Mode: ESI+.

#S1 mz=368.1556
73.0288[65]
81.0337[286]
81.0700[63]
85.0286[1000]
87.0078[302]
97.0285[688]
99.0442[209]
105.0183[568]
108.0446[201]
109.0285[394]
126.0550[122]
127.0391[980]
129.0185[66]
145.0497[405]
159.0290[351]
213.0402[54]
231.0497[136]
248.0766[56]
The ion is C14H26NO10+. Confidence 1.00. It comes off at 557 s.
Fragment ions: 73.0288 C3H5O2+; 81.0337 C5H5O+; 81.0700 C6H9+; 85.0286 C4H5O2+; 87.0078 C3H3O3+; 97.0285 C5H5O2+; 99.0442 C5H7O2+; 105.0183 C3H5O4+; 109.0285 C6H5O2+; 127.0391 C6H7O3+; 129.0185 C5H5O4+; 145.0497 C6H9O4+; 159.0290 C6H7O5+; 248.0766 C9H14NO7+

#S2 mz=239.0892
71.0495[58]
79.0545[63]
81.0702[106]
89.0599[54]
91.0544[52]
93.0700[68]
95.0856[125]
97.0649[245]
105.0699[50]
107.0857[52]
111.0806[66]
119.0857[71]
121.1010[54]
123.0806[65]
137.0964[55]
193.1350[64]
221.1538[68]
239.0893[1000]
Ion C10H16NaO5+, likely [M+Na]+ of C10H16O5; structure open. Confidence 0.91. It comes off at 538 s.
Fragment ions: 71.0495 C4H7O+; 79.0545 C6H7+; 81.0702 C6H9+; 89.0599 C4H9O2+; 91.0544 C7H7+; 93.0700 C7H9+; 95.0856 C7H11+; 97.0649 C6H9O+; 105.0699 C8H9+; 107.0857 C8H11+; 111.0806 C7H11O+; 119.0857 C9H11+; 121.1010 C9H13+; 123.0806 C8H11O+; 137.0964 C9H13O+; 239.0893 precursor

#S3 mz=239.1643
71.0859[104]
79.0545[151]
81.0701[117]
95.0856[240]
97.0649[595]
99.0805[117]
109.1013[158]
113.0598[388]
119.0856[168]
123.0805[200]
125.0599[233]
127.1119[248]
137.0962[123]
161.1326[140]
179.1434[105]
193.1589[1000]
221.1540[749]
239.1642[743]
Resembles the [M+H-H2O]+ spectrum of 2-(6-hydroxy-6-methyloctyl)-2H-furan-5-one (CCC(C)(O)CCCCCC1C=CC(=O)O1, m/z 209.1536); the precursor differs by +CH2O. That gives C14H23O3+. Treat the relationship as a lead only. It comes off at 566 s.
Fragment ions: 79.0545 C6H7+; 81.0701 C6H9+; 95.0856 C7H11+; 97.0649 C6H9O+; 99.0805 C6H11O+; 109.1013 C8H13+; 113.0598 C6H9O2+; 119.0856 C9H11+; 123.0805 C8H11O+; 125.0599 C7H9O2+; 127.1119 C8H15O+; 137.0962 C9H13O+; 179.1434 C12H19O+ (loss of C2H4O2); 193.1589 C13H21O+ (loss of CH2O2); 221.1540 C14H21O2+ (loss of H2O); 239.1642 precursor

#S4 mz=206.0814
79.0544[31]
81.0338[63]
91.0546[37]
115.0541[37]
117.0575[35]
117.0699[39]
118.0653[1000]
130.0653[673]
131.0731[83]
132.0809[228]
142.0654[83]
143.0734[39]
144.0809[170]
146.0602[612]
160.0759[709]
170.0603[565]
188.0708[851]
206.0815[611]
C11H11NO3, seen as [M+H]+. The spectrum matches Indolelactic acid, O=C(O)C(O)Cc1c[nH]c2ccccc12 (MSI level 2). It comes off at 566 s.
Fragment ions: 115.0541 C9H7+ (loss of C2H5NO3); 118.0653 C8H8N+ from *c1c[nH]c2ccccc12; 130.0653 C9H8N+ indolylmethyl (quinolinium); 132.0809 C9H10N+ from *Cc1c[nH]c2ccccc12; 142.0654 C10H8N+ (loss of CH2O2 + H2O); 144.0809 C10H10N+ (loss of CH2O3); 146.0602 C9H8NO+ (loss of C2H4O2); 160.0759 C10H10NO+ (loss of CH2O2); 170.0603 C11H8NO+ (loss of 2 H2O); 188.0708 C11H10NO2+ (loss of H2O); 206.0815 precursor

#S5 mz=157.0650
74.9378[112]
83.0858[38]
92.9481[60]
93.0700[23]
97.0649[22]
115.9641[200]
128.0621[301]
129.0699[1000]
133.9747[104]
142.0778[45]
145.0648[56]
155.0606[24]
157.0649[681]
The ion is C11H9O+. Confidence 0.97. It comes off at 533 s.
Fragment ions: 128.0621 C10H8+•; 129.0699 C10H9+ (loss of CO)
Structure candidates for C11H8O [M+H]+, most likely first: 1-Naphthaldehyde, O=Cc1cccc2ccccc12 0.18; 2-Naphthaldehyde, O=Cc1ccc2ccccc2c1 0.15; other 0.67

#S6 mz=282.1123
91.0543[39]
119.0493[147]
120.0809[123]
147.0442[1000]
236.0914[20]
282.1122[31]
The ion is C17H16NO3+. Confidence 0.97. It comes off at 527 s.
Fragment ions: 119.0493 C8H7O+; 120.0809 C8H10N+; 147.0442 C9H7O2+; 282.1122 precursor

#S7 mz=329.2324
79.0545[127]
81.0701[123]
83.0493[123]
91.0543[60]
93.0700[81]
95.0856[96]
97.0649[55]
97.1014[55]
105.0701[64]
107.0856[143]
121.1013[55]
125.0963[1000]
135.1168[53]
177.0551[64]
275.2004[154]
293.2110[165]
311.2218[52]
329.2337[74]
The ion is C18H33O5+. Confidence 1.00. It comes off at 547 s.
Fragment ions: 79.0545 C6H7+; 81.0701 C6H9+; 83.0493 C5H7O+; 91.0543 C7H7+; 93.0700 C7H9+; 95.0856 C7H11+; 97.0649 C6H9O+; 97.1014 C7H13+; 105.0701 C8H9+; 107.0856 C8H11+; 121.1013 C9H13+; 125.0963 C8H13O+; 135.1168 C10H15+; 275.2004 C18H27O2+ (loss of 3 H2O); 293.2110 C18H29O3+ (loss of 2 H2O); 311.2218 C18H31O4+ (loss of H2O); 329.2337 precursor

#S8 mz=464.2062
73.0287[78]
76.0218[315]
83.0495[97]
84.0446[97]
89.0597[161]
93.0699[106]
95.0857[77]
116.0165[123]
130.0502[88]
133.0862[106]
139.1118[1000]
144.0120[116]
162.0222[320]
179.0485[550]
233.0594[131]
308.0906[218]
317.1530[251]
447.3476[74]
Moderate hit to 4-hydroxynonenal glutathione, CCCCCC(O)C(CC=O)SCC(NC(=O)CCC(N)C(=O)O)C(=O)NCC(=O)O; C19H33N3O8S as [M+H]+. The formula is firmer than the structure. It comes off at 535 s.
Fragment ions: 76.0218 C2H6NS+; 83.0495 C5H7O+; 84.0446 C4H6NO+; 116.0165 C4H6NOS+; 130.0502 C5H8NO3+; 139.1118 C9H15O+; 162.0222 C5H8NO3S+; 308.0906 C10H18N3O6S+

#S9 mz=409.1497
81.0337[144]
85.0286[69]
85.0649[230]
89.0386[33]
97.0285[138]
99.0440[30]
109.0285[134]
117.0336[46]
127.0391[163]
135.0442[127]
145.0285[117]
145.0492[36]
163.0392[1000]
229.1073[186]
The ion is C20H25O9+. Confidence 1.00. It comes off at 547 s.
Fragment ions: 81.0337 C5H5O+; 85.0286 C4H5O2+; 85.0649 C5H9O+; 97.0285 C5H5O2+; 109.0285 C6H5O2+; 117.0336 C8H5O+; 127.0391 C6H7O3+; 135.0442 C8H7O2+; 145.0285 C9H5O2+; 163.0392 C9H7O3+; 229.1073 C11H17O5+

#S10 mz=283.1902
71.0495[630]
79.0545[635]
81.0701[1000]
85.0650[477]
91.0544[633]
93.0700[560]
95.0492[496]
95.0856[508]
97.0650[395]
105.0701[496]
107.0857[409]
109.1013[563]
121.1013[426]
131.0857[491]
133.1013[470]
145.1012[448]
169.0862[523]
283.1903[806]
The ion is C16H27O4+. Confidence 0.97. It comes off at 568 s.
Fragment ions: 71.0495 C4H7O+; 79.0545 C6H7+; 81.0701 C6H9+; 85.0650 C5H9O+; 91.0544 C7H7+; 93.0700 C7H9+; 95.0492 C6H7O+; 95.0856 C7H11+; 97.0650 C6H9O+; 105.0701 C8H9+; 107.0857 C8H11+; 109.1013 C8H13+; 121.1013 C9H13+; 131.0857 C10H11+; 133.1013 C10H13+; 145.1012 C11H13+; 169.0862 C9H13O3+; 283.1903 precursor

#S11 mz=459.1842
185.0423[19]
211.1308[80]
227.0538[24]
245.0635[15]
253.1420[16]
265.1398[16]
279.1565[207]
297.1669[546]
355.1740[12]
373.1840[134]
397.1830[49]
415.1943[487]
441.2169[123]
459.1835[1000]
Ion C19H32NaO11+, likely [M+Na]+ of C19H32O11; structure open. Confidence 0.98. It comes off at 530 s.
Fragment ions: 211.1308 C10H20NaO3+; 227.0538 C8H12NaO6+; 279.1565 C14H24NaO4+; 297.1669 C14H26NaO5+; 373.1840 C16H30NaO8+ (loss of C3H2O3); 397.1830 C18H30NaO8+ (loss of CH2O3); 415.1943 C18H32NaO9+ (loss of CO2); 459.1835 precursor

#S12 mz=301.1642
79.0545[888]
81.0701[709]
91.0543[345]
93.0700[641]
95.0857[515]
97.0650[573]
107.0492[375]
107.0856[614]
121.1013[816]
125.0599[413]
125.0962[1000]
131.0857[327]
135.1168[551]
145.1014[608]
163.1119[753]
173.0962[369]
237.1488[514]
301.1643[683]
Tentative composition C15H25O6+. Confidence 0.80. It comes off at 527 s.
Fragment ions: 79.0545 C6H7+; 81.0701 C6H9+; 91.0543 C7H7+; 93.0700 C7H9+; 95.0857 C7H11+; 97.0650 C6H9O+; 107.0492 C7H7O+; 107.0856 C8H11+; 121.1013 C9H13+; 125.0599 C7H9O2+; 125.0962 C8H13O+; 131.0857 C10H11+; 135.1168 C10H15+; 145.1014 C11H13+; 163.1119 C11H15O+; 173.0962 C12H13O+; 237.1488 C14H21O3+ (loss of CH2O2 + H2O); 301.1643 precursor

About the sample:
Organism or sample type: Solanum lycopersicum
Acquired on: Q Exactive
Method: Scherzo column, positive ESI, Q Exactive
Extract: methanol-water (1:1)
Material: Placenta
Project: Tomato Endophyte Positive Mode
Keywords: Tomato, Endophyte
Repository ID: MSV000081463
